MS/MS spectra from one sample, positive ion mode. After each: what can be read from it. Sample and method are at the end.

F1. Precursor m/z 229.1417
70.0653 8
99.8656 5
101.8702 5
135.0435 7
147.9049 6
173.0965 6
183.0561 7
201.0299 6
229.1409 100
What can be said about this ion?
Unknown. Observed at 2.8 min.

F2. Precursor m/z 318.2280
55.0548 3 C4H7+
56.0501 2 C3H6N+
57.9633 2
70.0659 2 C4H8N+
81.0699 4 C6H9+
83.0169 2
91.8680 4
100.0758 9 C5H10NO+
101.0597 12 C5H9O2+
104.0147 2
118.0862 7 C5H12NO2+
144.1021 10 C7H14NO2+ (C9H18O3 lost)
182.1548 5 C11H20NO+ (C5H12O4 lost)
187.1369 3
200.1645 4 C11H22NO2+ (C5H10O3 lost)
264.1954 8 C16H26NO2+ (3 H2O lost)
282.0835 3
300.2176 31 C16H30NO4+ (H2O lost)
301.2215 6
318.2282 100 C16H32NO5+ precursor
Which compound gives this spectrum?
Likely formula C16H31NO5 ([M+H]+, ion C16H32NO5+). Confidence 0.94. Observed at 2.9 min.

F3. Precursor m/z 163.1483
55.0548 5 C4H7+ (C8H12 lost)
69.0703 14 C5H9+ (C7H10 lost)
79.0545 11 C6H7+ (C6H12 lost)
81.0702 16 C6H9+ (C6H10 lost)
83.0858 7 C6H11+ (C6H8 lost)
91.0543 5 C7H7+ (C5H12 lost)
93.0700 41 C7H9+ (C5H10 lost)
95.0856 16 C7H11+ (C5H8 lost)
107.0856 100 C8H11+ (C4H8 lost)
108.0888 4
121.1013 47 C9H13+ (C3H6 lost)
135.1169 21 C10H15+ (C2H4 lost)
136.0758 15
163.1483 76 C12H19+ precursor
Best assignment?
The ion is C12H19+. Confidence 1.00. Observed at 2.9 min.

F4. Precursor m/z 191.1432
69.0703 9 C5H9+ (C8H10O lost)
79.0544 4 C6H7+ (C7H12O lost)
81.0702 15 C6H9+ (C7H10O lost)
83.0493 4 C5H7O+ (C8H12 lost)
83.0857 4 C6H11+ (C7H8O lost)
91.0542 5 C7H7+ (C6H12O lost)
93.0700 23 C7H9+ (C6H10O lost)
95.0857 12 C7H11+ (C6H8O lost)
105.0698 8 C8H9+ (C5H10O lost)
107.0856 58 C8H11+ (C5H8O lost)
109.0648 5 C7H9O+ (C6H10 lost)
117.0700 3 C9H9+ (C4H10O lost)
119.0856 14 C9H11+ (C4H8O lost)
121.1012 28 C9H13+ (C4H6O lost)
131.0856 23 C10H11+ (C3H8O lost)
133.1013 10 C10H13+ (C3H6O lost)
135.0808 9 C9H11O+ (C4H8 lost)
135.1168 18 C10H15+ (C3H4O lost)
145.1014 18 C11H13+ (C2H6O lost)
147.1168 11 C11H15+ (C2H4O lost)
149.0962 8 C10H13O+ (C3H6 lost)
149.1327 7 C11H17+ (C2H2O lost)
163.1115 4 C11H15O+ (C2H4 lost)
163.1484 36 C12H19+ (CO lost)
173.0714 6
173.1328 46 C13H17+ (H2O lost)
174.1364 4
191.1432 100 C13H19O+ precursor
What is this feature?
The ion is C13H19O+. Confidence 1.00. Observed at 2.9 min.

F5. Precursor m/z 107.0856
65.0391 6 C5H5+ (C3H6 lost)
67.0546 4 C5H7+ (C3H4 lost)
79.0545 55 C6H7+ (C2H4 lost)
91.0544 93 C7H7+ (CH4 lost)
95.0492 5
97.0079 6
105.0700 44
107.0857 100 C8H11+ precursor
Best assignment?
The ion is C8H11+. Confidence 1.00. Observed at 2.9 min.

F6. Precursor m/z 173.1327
56.9653 2
91.0543 3 C7H7+ (C6H10 lost)
105.0701 3 C8H9+ (C5H8 lost)
116.9856 2
117.0702 3 C9H9+ (C4H8 lost)
119.0858 5 C9H11+ (C4H6 lost)
122.0196 12
131.0858 26 C10H11+ (C3H6 lost)
132.0038 4
144.0936 2
145.1012 22 C11H13+ (C2H4 lost)
146.0601 4
148.9771 3
150.0142 18
158.1092 10 C12H14+•
173.1326 100 C13H17+ precursor
What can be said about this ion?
The ion is C13H17+. Confidence 1.00. Observed at 2.9 min.
Candidates, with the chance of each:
- 4,6,7-trimethyl-1,2,3,4-tetrahydronaphthalen-1-ol, Cc1cc2c(cc1C)C(O)CCC2C as [M+H-H2O]+ (10%)
- 2,2,4,7-tetramethyl-1,3-dihydroinden-1-ol, Cc1ccc(C)c2c1CC(C)(C)C2O as [M+H-H2O]+ (4%)
- 1,1,6-Trimethyl-1,2-dihydronaphthalene, Cc1ccc2c(c1)C=CCC2(C)C as [M+H]+ (3%)
- not listed (83%)

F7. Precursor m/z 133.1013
67.0546 4 C5H7+ (C5H6 lost)
74.0240 3
86.0967 4
91.0543 38 C7H7+ (C3H6 lost)
92.0575 4
105.0700 79 C8H9+ (C2H4 lost)
106.0733 5
131.0859 8
133.1012 100 C10H13+ precursor
Annotation?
The ion is C10H13+. Confidence 1.00. Observed at 2.9 min.

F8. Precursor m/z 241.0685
159.0653 32 C7H11O4+ (C2H3NaO2 lost)
181.0473 100 C7H10NaO4+ (C2H4O2 lost)
182.0508 4
241.0683 74 C9H14NaO6+ precursor
Best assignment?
C9H14O6, seen as [M+Na]+; assigned to triacetin, CC(=O)OCC(COC(C)=O)OC(C)=O. Class: Glycerolipids. Confidence 0.90. Observed at 2.9 min.
Candidates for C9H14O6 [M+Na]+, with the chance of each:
- triacetin, CC(=O)OCC(COC(C)=O)OC(C)=O (90%)
- not listed (10%)

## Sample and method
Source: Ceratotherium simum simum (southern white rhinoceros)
Instrument: Q Exactive
Method: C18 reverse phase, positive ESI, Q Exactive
Extract: methanol-water (1:1)
Sex: female
Health: healthy
Latitude and longitude as deposited: 32.88 N, 117.23 W
Material: feces
Setting: zoo
Project: SD Zoo - Rhino fecal samples 2019
Accession: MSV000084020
